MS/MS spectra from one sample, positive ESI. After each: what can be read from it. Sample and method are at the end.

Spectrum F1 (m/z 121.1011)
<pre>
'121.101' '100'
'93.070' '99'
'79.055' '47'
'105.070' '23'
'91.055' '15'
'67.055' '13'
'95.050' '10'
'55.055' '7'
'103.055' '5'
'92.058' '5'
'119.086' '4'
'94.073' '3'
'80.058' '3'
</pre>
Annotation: The ion is C9H13+. (p = 1.00). It comes off at 348 s.
Peaks:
- 121.101: C9H13+ precursor
- 105.070: C8H9+ loss of CH4
- 93.070: C7H9+ loss of C2H4
- 91.055: C7H7+ loss of C2H6
- 79.055: C6H7+ loss of C3H6
- 67.055: C5H7+ loss of C4H6
- 55.055: C4H7+ loss of C5H6

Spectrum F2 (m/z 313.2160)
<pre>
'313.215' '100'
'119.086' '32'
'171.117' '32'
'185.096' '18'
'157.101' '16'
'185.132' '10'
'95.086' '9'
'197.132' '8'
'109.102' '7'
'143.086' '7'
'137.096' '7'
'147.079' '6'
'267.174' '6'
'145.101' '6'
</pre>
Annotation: The ion is C21H29O2+. (p = 0.99). It comes off at 348 s.
Peaks:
- 313.215: C21H29O2+ precursor
- 267.174: C19H23O+ loss of C2H6O
- 197.132: C15H17+ loss of C6H12O2
- 185.132: C14H17+ loss of C7H12O2
- 185.096: C13H13O+ loss of C8H16O
- 171.117: C13H15+ loss of C8H14O2
- 157.101: C12H13+ loss of C9H16O2
- 145.101: C11H13+ loss of C10H16O2
- 143.086: C11H11+ loss of C10H18O2
- 137.096: C9H13O+ loss of C12H16O
- 119.086: C9H11+ loss of C12H18O2
- 109.102: C8H13+
- 95.086: C7H11+

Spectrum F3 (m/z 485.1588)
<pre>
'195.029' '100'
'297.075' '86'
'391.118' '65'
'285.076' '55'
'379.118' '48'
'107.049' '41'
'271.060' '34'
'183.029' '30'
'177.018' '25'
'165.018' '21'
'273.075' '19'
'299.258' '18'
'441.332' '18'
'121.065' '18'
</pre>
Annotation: C29H25O7+; most likely C29H24O7 as [M+H]+. No structure assigned. Class: Diarylheptanoids. (p = 0.98). It comes off at 349 s.
Peaks:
- 391.118: C23H19O6+ loss of C6H6O
- 379.118: C22H19O6+ loss of C7H6O
- 297.075: C17H13O5+ loss of C12H12O2
- 285.076: C16H13O5+
- 273.075: C15H13O5+
- 271.060: C15H11O5+
- 195.029: C9H7O5+
- 183.029: C8H7O5+
- 177.018: C9H5O4+
- 165.018: C8H5O4+
- 121.065: C8H9O+
- 107.049: C7H7O+

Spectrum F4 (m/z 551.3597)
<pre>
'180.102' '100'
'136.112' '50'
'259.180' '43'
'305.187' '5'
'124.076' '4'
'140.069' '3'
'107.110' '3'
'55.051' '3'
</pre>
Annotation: Unassigned. It comes off at 349 s.

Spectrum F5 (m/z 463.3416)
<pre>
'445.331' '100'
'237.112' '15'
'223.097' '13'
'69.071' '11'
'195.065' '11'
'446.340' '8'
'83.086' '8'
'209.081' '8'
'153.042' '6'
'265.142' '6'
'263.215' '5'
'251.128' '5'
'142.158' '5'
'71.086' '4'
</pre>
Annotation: Best ion formula, uncertain: C28H47O5+. (p = 0.66). It comes off at 351 s.
Peaks:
- 445.331: C28H45O4+ loss of H2O
- 251.128: C14H19O4+
- 237.112: C13H17O4+
- 223.097: C12H15O4+
- 209.081: C11H13O4+
- 195.065: C10H11O4+
- 83.086: C6H11+
- 71.086: C5H11+
- 69.071: C5H9+

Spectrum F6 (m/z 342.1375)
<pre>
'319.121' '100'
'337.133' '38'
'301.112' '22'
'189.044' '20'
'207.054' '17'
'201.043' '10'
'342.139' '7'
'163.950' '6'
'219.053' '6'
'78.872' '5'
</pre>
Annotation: Unknown. It comes off at 351 s.

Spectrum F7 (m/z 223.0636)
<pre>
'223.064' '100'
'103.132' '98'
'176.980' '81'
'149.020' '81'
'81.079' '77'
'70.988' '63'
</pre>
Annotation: No annotation. It comes off at 353 s.

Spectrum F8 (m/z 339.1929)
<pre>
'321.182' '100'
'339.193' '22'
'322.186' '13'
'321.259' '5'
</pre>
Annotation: C20H28NaO3+; most likely C20H28O3 as [M+Na]+. No structure assigned. (p = 0.90). It comes off at 354 s.
Peaks:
- 339.193: C20H28NaO3+ precursor
- 321.182: C20H26NaO2+ loss of H2O
Chance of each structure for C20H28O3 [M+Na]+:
- CC(C)(O)c1ccc2c(c1)CCC1C(C)(C(=O)O)CCCC21C: 46%
- CC(C)c1ccc2c(c1)C(O)CC1C(C)(C(=O)O)CCCC21C: 10%
- other: 44%

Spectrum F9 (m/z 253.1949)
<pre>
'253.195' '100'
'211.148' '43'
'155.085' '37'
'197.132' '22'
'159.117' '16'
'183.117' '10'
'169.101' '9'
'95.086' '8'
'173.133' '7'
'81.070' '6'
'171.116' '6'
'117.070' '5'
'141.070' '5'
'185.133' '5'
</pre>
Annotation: The ion is C19H25+. (p = 1.00). It comes off at 355 s.
Peaks:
- 253.195: C19H25+ precursor
- 211.148: C16H19+ loss of C3H6
- 197.132: C15H17+ loss of C4H8
- 185.133: C14H17+ loss of C5H8
- 183.117: C14H15+ loss of C5H10
- 173.133: C13H17+ loss of C6H8
- 169.101: C13H13+ loss of C6H12
- 159.117: C12H15+ loss of C7H10
- 155.085: C12H11+ loss of C7H14
- 141.070: C11H9+ loss of C8H16
- 117.070: C9H9+ loss of C10H16
- 95.086: C7H11+ loss of C12H14
- 81.070: C6H9+ loss of C13H16

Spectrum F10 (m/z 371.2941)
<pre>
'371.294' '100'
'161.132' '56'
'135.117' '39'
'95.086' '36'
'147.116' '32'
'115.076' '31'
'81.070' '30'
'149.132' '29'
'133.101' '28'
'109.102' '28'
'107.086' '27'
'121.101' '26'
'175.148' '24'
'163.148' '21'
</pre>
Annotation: The ion is C25H39O2+. Class: Steroids and steroid derivatives. (p = 1.00). It comes off at 357 s.
Peaks:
- 371.294: C25H39O2+ precursor
- 175.148: C13H19+ loss of C12H20O2
- 163.148: C12H19+
- 161.132: C12H17+
- 149.132: C11H17+
- 147.116: C11H15+
- 135.117: C10H15+
- 133.101: C10H13+
- 121.101: C9H13+
- 115.076: C6H11O2+
- 109.102: C8H13+
- 107.086: C8H11+
- 95.086: C7H11+
- 81.070: C6H9+

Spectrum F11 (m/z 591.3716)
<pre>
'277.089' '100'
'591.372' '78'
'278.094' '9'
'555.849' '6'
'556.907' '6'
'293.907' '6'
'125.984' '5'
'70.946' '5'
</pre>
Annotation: No confident match or formula. It comes off at 361 s.

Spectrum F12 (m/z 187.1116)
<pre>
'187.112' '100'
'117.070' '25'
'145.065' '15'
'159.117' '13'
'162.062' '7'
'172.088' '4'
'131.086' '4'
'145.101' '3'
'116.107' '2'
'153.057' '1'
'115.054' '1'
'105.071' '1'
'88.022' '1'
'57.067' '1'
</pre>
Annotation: The ion is C13H15O+. (p = 1.00). It comes off at 362 s.
Peaks:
- 187.112: C13H15O+ precursor
- 172.088: C12H12O+•
- 159.117: C12H15+ loss of CO
- 145.101: C11H13+ loss of C2H2O
- 145.065: C10H9O+ loss of C3H6
- 131.086: C10H11+ loss of C3H4O
- 117.070: C9H9+ loss of C4H6O
- 115.054: C9H7+ loss of C4H8O
- 105.071: C8H9+ loss of C5H6O

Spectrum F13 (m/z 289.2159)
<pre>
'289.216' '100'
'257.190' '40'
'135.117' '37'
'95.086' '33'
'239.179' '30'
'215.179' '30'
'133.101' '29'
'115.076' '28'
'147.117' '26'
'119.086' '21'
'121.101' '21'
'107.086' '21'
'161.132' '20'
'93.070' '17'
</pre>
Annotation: The ion is C19H29O2+. (p = 1.00). It comes off at 362 s.
Peaks:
- 289.216: C19H29O2+ precursor
- 257.190: C18H25O+ loss of CH4O
- 239.179: C18H23+ loss of CH6O2
- 215.179: C16H23+ loss of C3H6O2
- 161.132: C12H17+ loss of C7H12O2
- 147.117: C11H15+ loss of C8H14O2
- 135.117: C10H15+ loss of C9H14O2
- 133.101: C10H13+ loss of C9H16O2
- 121.101: C9H13+ loss of C10H16O2
- 119.086: C9H11+ loss of C10H18O2
- 115.076: C6H11O2+ loss of C13H18
- 107.086: C8H11+ loss of C11H18O2
- 95.086: C7H11+ loss of C12H18O2
- 93.070: C7H9+ loss of C12H20O2

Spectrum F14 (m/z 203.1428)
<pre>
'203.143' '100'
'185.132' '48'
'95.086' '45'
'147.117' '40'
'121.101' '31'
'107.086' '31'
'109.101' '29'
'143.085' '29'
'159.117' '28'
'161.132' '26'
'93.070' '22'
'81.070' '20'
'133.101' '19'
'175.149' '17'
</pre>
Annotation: The ion is C14H19O+. (p = 1.00). It comes off at 363 s.
Peaks:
- 203.143: C14H19O+ precursor
- 185.132: C14H17+ loss of H2O
- 175.149: C13H19+ loss of CO
- 161.132: C12H17+ loss of C2H2O
- 159.117: C12H15+ loss of C2H4O
- 147.117: C11H15+ loss of C3H4O
- 143.085: C11H11+ loss of C3H8O
- 133.101: C10H13+ loss of C4H6O
- 121.101: C9H13+ loss of C5H6O
- 109.101: C8H13+ loss of C6H6O
- 107.086: C8H11+ loss of C6H8O
- 95.086: C7H11+ loss of C7H8O
- 93.070: C7H9+ loss of C7H10O
- 81.070: C6H9+ loss of C8H10O

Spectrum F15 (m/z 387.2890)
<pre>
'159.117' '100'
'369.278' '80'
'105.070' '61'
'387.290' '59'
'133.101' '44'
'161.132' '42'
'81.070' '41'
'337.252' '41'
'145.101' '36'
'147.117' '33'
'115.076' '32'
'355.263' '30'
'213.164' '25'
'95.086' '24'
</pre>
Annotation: The ion is C25H39O3+. Class: Steroids and steroid derivatives. (p = 1.00). It comes off at 374 s.
Peaks:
- 387.290: C25H39O3+ precursor
- 369.278: C25H37O2+ loss of H2O
- 355.263: C24H35O2+ loss of CH4O
- 337.252: C24H33O+ loss of CH6O2
- 213.164: C16H21+ loss of C9H18O3
- 161.132: C12H17+
- 159.117: C12H15+
- 147.117: C11H15+
- 145.101: C11H13+
- 133.101: C10H13+
- 115.076: C6H11O2+
- 105.070: C8H9+
- 95.086: C7H11+
- 81.070: C6H9+

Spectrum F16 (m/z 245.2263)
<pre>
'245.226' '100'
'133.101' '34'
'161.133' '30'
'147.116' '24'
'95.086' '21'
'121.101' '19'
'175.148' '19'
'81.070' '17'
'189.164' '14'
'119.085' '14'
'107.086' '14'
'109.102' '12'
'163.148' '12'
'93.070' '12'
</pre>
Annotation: The ion is C18H29+. (p = 1.00). It comes off at 374 s.
Peaks:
- 245.226: C18H29+ precursor
- 189.164: C14H21+ loss of C4H8
- 175.148: C13H19+ loss of C5H10
- 163.148: C12H19+ loss of C6H10
- 161.133: C12H17+ loss of C6H12
- 147.116: C11H15+ loss of C7H14
- 133.101: C10H13+ loss of C8H16
- 121.101: C9H13+ loss of C9H16
- 119.085: C9H11+ loss of C9H18
- 109.102: C8H13+ loss of C10H16
- 107.086: C8H11+ loss of C10H18
- 95.086: C7H11+ loss of C11H18
- 93.070: C7H9+ loss of C11H20
- 81.070: C6H9+ loss of C12H20

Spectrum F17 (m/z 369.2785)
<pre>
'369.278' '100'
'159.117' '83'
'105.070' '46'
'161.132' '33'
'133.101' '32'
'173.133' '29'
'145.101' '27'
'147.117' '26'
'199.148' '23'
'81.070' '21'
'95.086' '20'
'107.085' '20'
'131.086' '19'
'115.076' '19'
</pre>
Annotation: The ion is C25H37O2+. Class: Steroids and steroid derivatives. (p = 1.00). It comes off at 375 s.
Peaks:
- 369.278: C25H37O2+ precursor
- 199.148: C15H19+ loss of C10H18O2
- 173.133: C13H17+ loss of C12H20O2
- 161.132: C12H17+
- 159.117: C12H15+
- 147.117: C11H15+
- 145.101: C11H13+
- 133.101: C10H13+
- 131.086: C10H11+
- 115.076: C6H11O2+
- 107.085: C8H11+
- 105.070: C8H9+
- 95.086: C7H11+
- 81.070: C6H9+

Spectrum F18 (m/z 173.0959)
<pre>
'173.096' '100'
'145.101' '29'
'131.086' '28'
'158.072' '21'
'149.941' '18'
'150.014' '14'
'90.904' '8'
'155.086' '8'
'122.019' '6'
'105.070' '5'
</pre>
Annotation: The ion is C12H13O+. (p = 0.99). It comes off at 376 s.
Peaks:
- 173.096: C12H13O+ precursor
- 158.072: C11H10O+•
- 155.086: C12H11+ loss of H2O
- 145.101: C11H13+ loss of CO
- 131.086: C10H11+ loss of C2H2O
- 105.070: C8H9+ loss of C4H4O

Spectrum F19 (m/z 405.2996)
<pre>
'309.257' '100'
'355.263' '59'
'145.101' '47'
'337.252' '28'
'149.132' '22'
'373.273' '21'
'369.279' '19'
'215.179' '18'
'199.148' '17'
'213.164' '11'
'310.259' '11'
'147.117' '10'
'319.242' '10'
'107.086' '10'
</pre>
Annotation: Level 2: methyl (3alpha)-3-hydroxy-12-oxocholan-24-oate | C25H40O4 | [M+H]+ | COC(=O)CCC(C)C1CCC2C3CCC4CC(O)CCC4(C)C3CC(=O)C12C. (Lipids and lipid-like molecules / Steroids and steroid derivatives). It comes off at 387 s.
Peaks:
- 373.273: C24H37O3+ loss of CH4O
- 369.279: C25H37O2+ loss of 2 H2O
- 355.263: C24H35O2+ loss of CH6O2
- 337.252: C24H33O+ loss of CH8O3
- 319.242: C24H31+ loss of CH10O4
- 309.257: C23H33+ loss of C2H8O4
- 215.179: C16H23+ loss of C9H18O4
- 213.164: C16H21+ loss of C9H20O4
- 199.148: C15H19+
- 149.132: C11H17+
- 147.117: C11H15+
- 145.101: C11H13+
- 107.086: C8H11+

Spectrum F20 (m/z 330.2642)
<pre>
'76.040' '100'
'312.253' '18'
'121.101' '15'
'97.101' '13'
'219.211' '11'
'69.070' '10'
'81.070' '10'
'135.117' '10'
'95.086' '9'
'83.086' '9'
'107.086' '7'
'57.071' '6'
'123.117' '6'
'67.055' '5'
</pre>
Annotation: [M+H]+, C18H35NO4, CCCCCCCCCCCCCC(O)CC(=O)NCC(=O)O, 3-hydroxyhexadecanoyl glycine [level 2] The spectrum does not place double bonds or branches. Belongs to Carboxylic acids and derivatives. It comes off at 389 s.
Peaks:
- 312.253: C18H34NO3+ loss of H2O
- 219.211: C16H27+ loss of C2H9NO4
- 135.117: C10H15+ loss of C8H21NO4
- 123.117: C9H15+
- 121.101: C9H13+
- 107.086: C8H11+
- 97.101: C7H13+
- 95.086: C7H11+
- 83.086: C6H11+
- 81.070: C6H9+
- 76.040: C2H6NO2+
- 69.070: C5H9+
- 67.055: C5H7+
- 57.071: C4H9+

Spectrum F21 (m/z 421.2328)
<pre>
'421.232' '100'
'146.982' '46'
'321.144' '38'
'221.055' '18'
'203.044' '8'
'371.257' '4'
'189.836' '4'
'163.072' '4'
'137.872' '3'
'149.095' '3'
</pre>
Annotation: C18H39NaO7P+; most likely C18H39O7P as [M+Na]+. No structure assigned. Class: Organic phosphoric acids and derivatives. (p = 0.99). It comes off at 391 s.
Peaks:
- 421.232: C18H39NaO7P+ precursor
- 321.144: C12H27NaO6P+ loss of C6H12O
- 221.055: C6H15NaO5P+
- 203.044: C6H13NaO4P+
- 146.982: C2H5NaO4P+
Chance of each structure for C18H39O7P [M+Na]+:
- Tri(butoxyethyl)phosphate, CCCCOCCOP(=O)(OCCOCCCC)OCCOCCCC: 17%
- other: 83%

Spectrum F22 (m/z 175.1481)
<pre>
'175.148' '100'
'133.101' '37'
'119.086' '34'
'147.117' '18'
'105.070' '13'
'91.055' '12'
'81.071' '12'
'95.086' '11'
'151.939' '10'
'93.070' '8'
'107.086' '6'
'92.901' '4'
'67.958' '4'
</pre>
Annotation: The ion is C13H19+. (p = 1.00). It comes off at 392 s.
Peaks:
- 175.148: C13H19+ precursor
- 147.117: C11H15+ loss of C2H4
- 133.101: C10H13+ loss of C3H6
- 119.086: C9H11+ loss of C4H8
- 107.086: C8H11+ loss of C5H8
- 105.070: C8H9+ loss of C5H10
- 95.086: C7H11+ loss of C6H8
- 93.070: C7H9+ loss of C6H10
- 91.055: C7H7+ loss of C6H12
- 81.071: C6H9+ loss of C7H10

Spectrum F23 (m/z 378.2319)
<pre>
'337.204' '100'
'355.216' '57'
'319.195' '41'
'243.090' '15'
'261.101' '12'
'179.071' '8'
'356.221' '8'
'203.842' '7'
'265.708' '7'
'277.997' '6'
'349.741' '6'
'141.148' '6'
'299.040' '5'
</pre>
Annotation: No confident match or formula. It comes off at 392 s.

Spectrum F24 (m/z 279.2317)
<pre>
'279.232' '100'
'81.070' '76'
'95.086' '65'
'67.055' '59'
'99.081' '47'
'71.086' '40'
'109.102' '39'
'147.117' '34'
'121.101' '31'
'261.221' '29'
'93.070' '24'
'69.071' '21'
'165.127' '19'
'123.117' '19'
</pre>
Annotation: The ion is C18H31O2+. Class: Fatty Acyls. (p = 1.00). It comes off at 395 s.
Peaks:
- 279.232: C18H31O2+ precursor
- 261.221: C18H29O+ loss of H2O
- 165.127: C11H17O+ loss of C7H14O
- 147.117: C11H15+ loss of C7H16O2
- 123.117: C9H15+ loss of C9H16O2
- 121.101: C9H13+ loss of C9H18O2
- 109.102: C8H13+ loss of C10H18O2
- 99.081: C6H11O+ loss of C12H20O
- 95.086: C7H11+ loss of C11H20O2
- 93.070: C7H9+ loss of C11H22O2
- 81.070: C6H9+ loss of C12H22O2
- 71.086: C5H11+
- 69.071: C5H9+
- 67.055: C5H7+

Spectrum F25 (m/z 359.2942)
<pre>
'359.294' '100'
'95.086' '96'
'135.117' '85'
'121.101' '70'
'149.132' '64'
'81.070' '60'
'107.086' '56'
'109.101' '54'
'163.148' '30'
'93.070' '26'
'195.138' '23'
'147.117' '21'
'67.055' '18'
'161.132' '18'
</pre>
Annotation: [M+H-H2O]+, C24H40O3, CC(CCC(=O)O)C1CCC2C3CCC4CC(O)CCC4(C)C3CCC12C, Lithocholic acid [level 2]. Class: Lipids and lipid-like molecules > Steroids and steroid derivatives. It comes off at 395 s.
Peaks:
- 359.294: C24H39O2+ precursor
- 195.138: C12H19O2+ loss of C12H20
- 163.148: C12H19+ loss of C12H20O2
- 161.132: C12H17+ loss of C12H22O2
- 149.132: C11H17+
- 147.117: C11H15+
- 135.117: C10H15+
- 121.101: C9H13+
- 109.101: C8H13+
- 107.086: C8H11+
- 95.086: C7H11+
- 93.070: C7H9+
- 81.070: C6H9+
- 67.055: C5H7+

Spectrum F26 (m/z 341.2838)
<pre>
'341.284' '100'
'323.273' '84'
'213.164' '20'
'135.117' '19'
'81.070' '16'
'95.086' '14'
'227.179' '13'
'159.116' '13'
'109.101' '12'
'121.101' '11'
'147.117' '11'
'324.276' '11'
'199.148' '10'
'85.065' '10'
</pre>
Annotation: The ion is C24H37O+. Class: Steroids and steroid derivatives. (p = 1.00). It comes off at 396 s.
Peaks:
- 341.284: C24H37O+ precursor
- 323.273: C24H35+ loss of H2O
- 227.179: C17H23+ loss of C7H14O
- 213.164: C16H21+ loss of C8H16O
- 199.148: C15H19+ loss of C9H18O
- 159.116: C12H15+ loss of C12H22O
- 147.117: C11H15+ loss of C13H22O
- 135.117: C10H15+
- 121.101: C9H13+
- 109.101: C8H13+
- 95.086: C7H11+
- 85.065: C5H9O+
- 81.070: C6H9+
Chance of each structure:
- CC(CCC=O)C1CCC2C3CCC4CC(O)CCC4(C)C3=CCC12C as [M+H-H2O]+: 4%
- CC(=O)CCCC1CCC2C3CC=C4CC(O)CCC4(C)C3CCC12C as [M+H-H2O]+: 3%
- Lithocholic acid, CC(CCC(=O)O)C1CCC2C3CCC4CC(O)CCC4(C)C3CCC12C as [M+H-2H2O]+: 3%
- other: 90%

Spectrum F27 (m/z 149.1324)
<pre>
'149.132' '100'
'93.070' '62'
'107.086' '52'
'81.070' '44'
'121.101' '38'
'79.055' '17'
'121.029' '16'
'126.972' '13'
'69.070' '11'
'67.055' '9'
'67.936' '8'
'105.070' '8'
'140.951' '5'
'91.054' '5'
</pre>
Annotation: The ion is C11H17+. (p = 1.00). It comes off at 396 s.
Peaks:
- 149.132: C11H17+ precursor
- 121.101: C9H13+ loss of C2H4
- 107.086: C8H11+ loss of C3H6
- 105.070: C8H9+ loss of C3H8
- 93.070: C7H9+ loss of C4H8
- 91.054: C7H7+ loss of C4H10
- 81.070: C6H9+ loss of C5H8
- 79.055: C6H7+ loss of C5H10
- 69.070: C5H9+ loss of C6H8
- 67.055: C5H7+ loss of C6H10

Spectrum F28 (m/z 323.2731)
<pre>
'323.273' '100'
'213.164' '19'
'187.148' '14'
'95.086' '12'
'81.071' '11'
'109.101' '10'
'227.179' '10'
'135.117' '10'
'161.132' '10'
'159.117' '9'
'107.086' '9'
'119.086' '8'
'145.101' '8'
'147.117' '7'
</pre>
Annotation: The ion is C24H35+. (p = 0.94). It comes off at 396 s.
Peaks:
- 323.273: C24H35+ precursor
- 227.179: C17H23+ loss of C7H12
- 213.164: C16H21+ loss of C8H14
- 187.148: C14H19+ loss of C10H16
- 161.132: C12H17+ loss of C12H18
- 159.117: C12H15+ loss of C12H20
- 147.117: C11H15+ loss of C13H20
- 145.101: C11H13+ loss of C13H22
- 135.117: C10H15+ loss of C14H20
- 119.086: C9H11+
- 109.101: C8H13+
- 107.086: C8H11+
- 95.086: C7H11+
- 81.071: C6H9+

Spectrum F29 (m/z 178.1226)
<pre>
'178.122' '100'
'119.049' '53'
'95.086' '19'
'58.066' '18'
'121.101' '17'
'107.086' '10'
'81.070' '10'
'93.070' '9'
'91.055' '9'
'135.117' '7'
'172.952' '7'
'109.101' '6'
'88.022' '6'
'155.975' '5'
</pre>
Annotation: The ion is C11H16NO+. (p = 0.98). It comes off at 401 s.
Peaks:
- 178.122: C11H16NO+ precursor
- 135.117: C10H15+ loss of HNCO
- 121.101: C9H13+ loss of C2H3NO
- 119.049: C8H7O+ loss of C3H9N
- 109.101: C8H13+ loss of C3H3NO
- 107.086: C8H11+ loss of C3H5NO
- 95.086: C7H11+ loss of C4H5NO
- 93.070: C7H9+ loss of C4H7NO
- 91.055: C7H7+ loss of C4H9NO
- 81.070: C6H9+ loss of C5H7NO
- 58.066: C3H8N+ loss of C8H8O
Chance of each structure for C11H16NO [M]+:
- (2-formylphenyl)methyl-trimethylazanium, C[N+](C)(C)Cc1ccccc1C=O: 21%
- trimethyl(phenacyl)azanium, C[N+](C)(C)CC(=O)c1ccccc1: 16%
- (4-formylphenyl)methyl-trimethylazanium, C[N+](C)(C)Cc1ccc(C=O)cc1: 11%
- (3-formylphenyl)methyl-trimethylazanium, C[N+](C)(C)Cc1cccc(C=O)c1: 8%
- other: 44%

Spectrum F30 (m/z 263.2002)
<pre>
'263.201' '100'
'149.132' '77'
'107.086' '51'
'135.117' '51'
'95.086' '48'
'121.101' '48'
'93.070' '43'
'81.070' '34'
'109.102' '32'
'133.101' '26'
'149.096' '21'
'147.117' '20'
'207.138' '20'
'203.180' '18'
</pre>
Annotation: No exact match. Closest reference: 4-hydroxy-6-[2-(2-methyl-1,2,4a,5,6,7,8,8a-octahydronaphthalen-1-yl)ethyl]oxan-2-one, CC1C=CC2CCCCC2C1CCC1CC(O)CC(=O)O1 ([M+H-H2O]+ 275.2006), shifted by -12.0000 (-C). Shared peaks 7, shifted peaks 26. That gives C17H27O2+. The formula is firmer than the structure. It comes off at 403 s.
Peaks:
- 263.201: C17H27O2+ precursor
- 207.138: C13H19O2+ loss of C4H8
- 203.180: C15H23+ loss of C2H4O2
- 149.132: C11H17+ loss of C6H10O2
- 149.096: C10H13O+ loss of C7H14O
- 147.117: C11H15+ loss of C6H12O2
- 135.117: C10H15+ loss of C7H12O2
- 133.101: C10H13+ loss of C7H14O2
- 121.101: C9H13+ loss of C8H14O2
- 109.102: C8H13+ loss of C9H14O2
- 107.086: C8H11+ loss of C9H16O2
- 95.086: C7H11+ loss of C10H16O2
- 93.070: C7H9+ loss of C10H18O2
- 81.070: C6H9+ loss of C11H18O2

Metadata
Organism: Rattus norvegicus
MS platform: Q Exactive
Sample: latitude and longitude as deposited: 42.06 N, 87.67 W; strain: Sprague Dawley; time: time point 2; method: C18 reverse phase, positive mode, Q Exactive; treatment: prebiotic diet (GOS and polydextrose); material: feces; extract: methanol-water methanol-water (1:1)
Title: ONR Primary - Stool and Plasma
